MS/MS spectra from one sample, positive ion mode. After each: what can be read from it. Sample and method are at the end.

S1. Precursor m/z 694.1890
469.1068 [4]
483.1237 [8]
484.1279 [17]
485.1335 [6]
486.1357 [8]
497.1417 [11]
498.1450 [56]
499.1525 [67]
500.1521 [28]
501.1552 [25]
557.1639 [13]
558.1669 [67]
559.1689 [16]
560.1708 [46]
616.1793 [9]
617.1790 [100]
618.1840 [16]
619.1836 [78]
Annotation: No confident match or formula. RT = 95 s CE 50.

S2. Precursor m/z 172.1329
55.0542 [45] [C4H7+]
67.0542 [95] [C5H7+]
109.1016 [100] [C8H13+]
164.8417 [28]
170.0740 [30]
Annotation: The ion is C9H18NO2+. Estimated probability 1.00. RT = 98 s CE 50.

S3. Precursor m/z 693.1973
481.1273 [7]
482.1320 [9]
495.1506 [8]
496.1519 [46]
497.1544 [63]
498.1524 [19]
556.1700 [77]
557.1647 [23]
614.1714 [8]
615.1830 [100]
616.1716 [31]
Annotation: No annotation. RT = 95 s CE 50.

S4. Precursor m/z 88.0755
43.0180 [16] [C2H3O+]
46.9855 [10]
70.0650 [59] [C4H8N+]
88.0758 [100] [C4H10NO+ (precursor)]
Annotation: The ion is C4H10NO+. Possibly formed in the source. Estimated probability 1.00. RT = 98 s CE 50.

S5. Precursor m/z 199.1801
59.0381 [22]
74.0964 [100] [C4H12N+]
100.0759 [24] [C5H10NO+]
138.8484 [19]
Annotation: C11H23N2O+; most likely C11H22N2O as [M+H]+. No structure assigned. Likely class: Organic carbonic acids and derivatives. Estimated probability 0.92. RT = 100 s CE 50.
Structure candidates for C11H22N2O [M+H]+, most likely first: 3-cyclohexyl-1,1-diethylurea, CCN(CC)C(=O)NC1CCCCC1 37% | none of these 63%

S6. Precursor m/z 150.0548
53.0387 [11] [C4H5+]
67.0542 [36] [C5H7+]
94.0651 [67] [C6H8N+]
106.0652 [13] [C7H8N+]
122.0597 [36] [C7H8NO+]
150.0548 [100] [C8H8NO2+ (precursor)]
Annotation: The ion is C8H8NO2+. Likely class: Pyridines and derivatives. Estimated probability 1.00. RT = 99 s CE 50.

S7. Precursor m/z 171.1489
46.0651 [100] [C2H8N+]
55.0543 [35] [C4H7+]
72.0443 [100] [C3H6NO+]
89.0709 [53] [C3H9N2O+]
163.1706 [21]
171.1502 [63] [C9H19N2O+ (precursor)]
Annotation: C9H19N2O+; most likely C9H18N2O as [M+H]+. No structure assigned. Likely class: Organic carbonic acids and derivatives. Estimated probability 0.99. RT = 98 s CE 50.
Structure candidates for C9H18N2O [M+H]+, most likely first: 3-Cyclohexyl-1,1-dimethylurea, CN(C)C(=O)NC1CCCCC1 19% | none of these 81%

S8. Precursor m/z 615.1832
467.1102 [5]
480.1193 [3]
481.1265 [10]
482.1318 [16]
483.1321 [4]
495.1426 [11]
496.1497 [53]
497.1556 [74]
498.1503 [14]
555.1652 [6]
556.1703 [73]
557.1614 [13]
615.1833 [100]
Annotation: No annotation. RT = 97 s CE 50.

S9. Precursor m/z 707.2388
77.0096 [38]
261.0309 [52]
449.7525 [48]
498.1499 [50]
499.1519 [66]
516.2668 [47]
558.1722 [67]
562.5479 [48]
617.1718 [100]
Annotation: Unknown. RT = 98 s CE 50.

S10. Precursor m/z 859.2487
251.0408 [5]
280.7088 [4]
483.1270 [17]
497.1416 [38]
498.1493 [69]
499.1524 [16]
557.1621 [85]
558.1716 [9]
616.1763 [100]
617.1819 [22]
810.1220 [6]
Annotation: Not annotated. RT = 96 s CE 50.

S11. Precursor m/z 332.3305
58.0650 [41] [C3H8N+]
91.0541 [100] [C7H7+]
240.2684 [23] [C16H34N+]
332.3307 [59] [C23H42N+ (precursor)]
Annotation: [M]+ of C23H42N: Benzyl-dimethyl-tetradecylammonium, CCCCCCCCCCCCCC[N+](C)(C)Cc1ccccc1, or an isomer much like it. Likely class: Benzene and substituted derivatives. Estimated probability 0.97. RT = 99 s CE 50.
Structure candidates for C23H42N [M]+, most likely first: Benzyl-dimethyl-tetradecylammonium, CCCCCCCCCCCCCC[N+](C)(C)Cc1ccccc1 97% | none of these 3%

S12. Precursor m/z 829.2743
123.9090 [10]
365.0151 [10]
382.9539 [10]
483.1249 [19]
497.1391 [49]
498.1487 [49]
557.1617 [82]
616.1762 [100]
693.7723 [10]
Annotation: Unknown. RT = 95 s CE 50.

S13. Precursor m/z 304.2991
58.0650 [37] [C3H8N+]
91.0541 [100] [C7H7+]
212.2371 [24] [C14H30N+]
304.2994 [59] [C21H38N+ (precursor)]
Annotation: [M]+ of C21H38N: Benzododecinium, CCCCCCCCCCCC[N+](C)(C)Cc1ccccc1, or an isomer much like it. Likely class: Benzene and substituted derivatives. Estimated probability 0.97. RT = 96 s CE 50.
Structure candidates for C21H38N [M]+, most likely first: Benzododecinium, CCCCCCCCCCCC[N+](C)(C)Cc1ccccc1 97% | none of these 3%

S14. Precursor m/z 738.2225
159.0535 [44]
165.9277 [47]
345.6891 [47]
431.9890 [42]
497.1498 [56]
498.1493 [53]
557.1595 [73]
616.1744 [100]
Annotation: Not annotated. RT = 96 s CE 50.

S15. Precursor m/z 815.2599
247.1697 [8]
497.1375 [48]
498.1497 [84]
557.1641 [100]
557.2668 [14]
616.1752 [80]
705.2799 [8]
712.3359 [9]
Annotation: No annotation. RT = 95 s CE 50.

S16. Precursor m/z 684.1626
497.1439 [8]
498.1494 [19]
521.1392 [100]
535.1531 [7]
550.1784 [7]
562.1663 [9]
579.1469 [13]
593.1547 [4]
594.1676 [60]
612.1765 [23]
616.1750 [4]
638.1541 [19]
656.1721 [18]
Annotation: Unknown. RT = 97 s CE 50.

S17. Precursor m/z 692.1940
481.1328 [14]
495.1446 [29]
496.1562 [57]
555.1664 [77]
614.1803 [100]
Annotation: Not annotated. RT = 99 s CE 50.

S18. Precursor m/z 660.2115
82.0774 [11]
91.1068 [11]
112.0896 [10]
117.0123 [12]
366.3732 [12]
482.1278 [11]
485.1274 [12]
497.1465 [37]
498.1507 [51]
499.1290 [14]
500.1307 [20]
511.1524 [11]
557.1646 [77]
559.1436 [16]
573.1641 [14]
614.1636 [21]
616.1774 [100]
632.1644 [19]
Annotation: Unknown. RT = 98 s CE 50.

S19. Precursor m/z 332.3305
58.0650 [40] [C3H8N+]
91.0541 [100] [C7H7+]
240.2683 [22] [C16H34N+]
332.3307 [57] [C23H42N+ (precursor)]
Annotation: The ion is C23H42N+. Likely class: Benzene and substituted derivatives. Estimated probability 1.00. RT = 94 s CE 50.

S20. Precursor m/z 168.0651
67.0541 [9] [C5H7+]
94.0650 [17] [C6H8N+]
122.0602 [15] [C7H8NO+]
150.0549 [100] [C8H8NO2+]
168.0653 [19] [C8H10NO3+ (precursor)]
Annotation: C8H10NO3+; most likely C8H9NO3 as [M+H]+. No structure assigned. Likely class: Pyridines and derivatives. Estimated probability 1.00. RT = 97 s CE 50.
Structure candidates for C8H9NO3 [M+H]+, most likely first: Pyridoxal, Cc1ncc(CO)c(C=O)c1O 15% | none of these 85%

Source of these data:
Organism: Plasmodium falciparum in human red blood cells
Mass spectrometer: Thermo Orbitrap Exploris 240
Strain: PfD7-GFP
Time: 12 h
Dose: 41 µM
Health: infected
Material: red blood cells
Sample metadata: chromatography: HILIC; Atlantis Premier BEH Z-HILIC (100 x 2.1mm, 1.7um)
Title: A Metabolite-Based Resistance Mechanism Against Malaria
